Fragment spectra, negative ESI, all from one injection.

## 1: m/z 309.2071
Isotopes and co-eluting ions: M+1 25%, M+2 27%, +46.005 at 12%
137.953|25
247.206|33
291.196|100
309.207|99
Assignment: Ion C18H29O4-, likely [M-H]- of C18H30O4; structure open. Retention 1421 s. Collision energy 25.
Peaks:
309.207 C18H29O4- precursor
291.196 C18H27O3- (loss of H2O)
247.206 C17H27O- (loss of CH2O3)

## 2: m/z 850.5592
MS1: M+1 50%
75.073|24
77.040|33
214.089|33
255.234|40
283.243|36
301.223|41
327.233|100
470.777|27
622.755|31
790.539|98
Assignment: Fragments are those of a phosphatidylcholine. Mass fits PC 16:0_22:6, C46H80NO8P, as [M+HCOO]-. Retention 1422 s. Collision energy 25.
Peaks:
790.539 C45H77NO8P- (loss of C2H4O2)
327.233 C22H31O2-
283.243 C21H31-
77.040 C6H5-

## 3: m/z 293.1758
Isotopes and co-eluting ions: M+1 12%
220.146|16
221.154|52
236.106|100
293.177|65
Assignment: Ion C17H25O4-, likely [M-H]- of C17H26O4; structure open. Retention 1424 s. Collision energy 25.
Peaks:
293.177 C17H25O4- precursor
236.106 C13H16O4-•
221.154 C14H21O2- (loss of C3H4O2)
220.146 C14H20O2-•
Ranked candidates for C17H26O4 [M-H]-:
CC(C)(C)C1=CC(O)(CCC(=O)O)C=C(C(C)(C)C)C1=O (37%)
CCOC(=O)C1=CC(O)(C(C)(C)C)C(=O)C(C(C)(C)C)=C1 (4%)
(3,5-ditert-butyl-4-hydroxyphenyl) 3-hydroxypropanoate, CC(C)(C)c1cc(OC(=O)CCO)cc(C(C)(C)C)c1O (4%)
not listed (55%)

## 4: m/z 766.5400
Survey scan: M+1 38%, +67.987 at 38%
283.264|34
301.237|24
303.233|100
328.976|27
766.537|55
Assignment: Ion C43H77NO8P-, likely [M-H]- of C43H78NO8P; structure open. Retention 1425 s. Collision energy 25.
Peaks:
766.537 C43H77NO8P- precursor
303.233 C20H31O2-
283.264 C18H35O2-

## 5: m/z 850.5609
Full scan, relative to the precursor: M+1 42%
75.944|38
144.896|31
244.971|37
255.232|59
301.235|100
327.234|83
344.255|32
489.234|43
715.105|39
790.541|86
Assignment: Fragments are those of a phosphatidylcholine. Mass fits PC 16:0_22:6, C46H80NO8P, as [M+HCOO]-. Chain lengths come from the fragments; sn-positions and double-bond positions are open. Retention 1429 s. Collision energy 25.
Peaks:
790.541 C45H77NO8P- (loss of C2H4O2)
327.234 C22H31O2-
255.232 C16H31O2-
244.971 C4H6O10P-

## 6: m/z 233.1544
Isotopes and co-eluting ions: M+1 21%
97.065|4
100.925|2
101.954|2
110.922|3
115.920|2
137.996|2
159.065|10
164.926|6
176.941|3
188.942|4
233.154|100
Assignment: Unknown. Retention 1430 s. Collision energy 25.

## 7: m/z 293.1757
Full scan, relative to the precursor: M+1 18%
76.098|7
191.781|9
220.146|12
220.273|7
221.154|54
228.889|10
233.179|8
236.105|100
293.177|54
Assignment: Ion C17H25O4-, likely [M-H]- of C17H26O4; structure open. Retention 1431 s. Collision energy 25.
Peaks:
293.177 C17H25O4- precursor
236.105 C13H16O4-•
221.154 C14H21O2- (loss of C3H4O2)
220.146 C14H20O2-•
Ranked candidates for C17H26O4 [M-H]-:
CC(C)(C)C1=CC(O)(CCC(=O)O)C=C(C(C)(C)C)C1=O (36%)
CCOC(=O)C1=CC(O)(C(C)(C)C)C(=O)C(C(C)(C)C)=C1 (4%)
(3,5-ditert-butyl-4-hydroxyphenyl) 3-hydroxypropanoate, CC(C)(C)c1cc(OC(=O)CCO)cc(C(C)(C)C)c1O (4%)
not listed (56%)

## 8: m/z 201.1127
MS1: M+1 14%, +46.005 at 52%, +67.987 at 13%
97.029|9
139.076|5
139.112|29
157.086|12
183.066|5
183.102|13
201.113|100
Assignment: Ion formula C10H17O4-; adduct and structure open. Retention 1433 s. Collision energy 25.
Peaks:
201.113 C10H17O4- precursor
183.102 C10H15O3- (loss of H2O)
157.086 C8H13O3- (loss of C2H4O)
139.112 C9H15O- (loss of CH2O3)
139.076 C8H11O2- (loss of C2H6O2)
97.029 C5H5O2- (loss of C5H12O2)

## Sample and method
Organism: Mus musculus
Acquired on: Thermo Q Exactive Plus Orbitrap
Sample: material: liver; genotype: wild type; treatment: 24 h fasting, no NAC; method: negative mode, reversed phase C18; chromatography: Reversed phase; ACQUITY UPLC CSH C18 (100 x 2.1mm,1.7um)
Data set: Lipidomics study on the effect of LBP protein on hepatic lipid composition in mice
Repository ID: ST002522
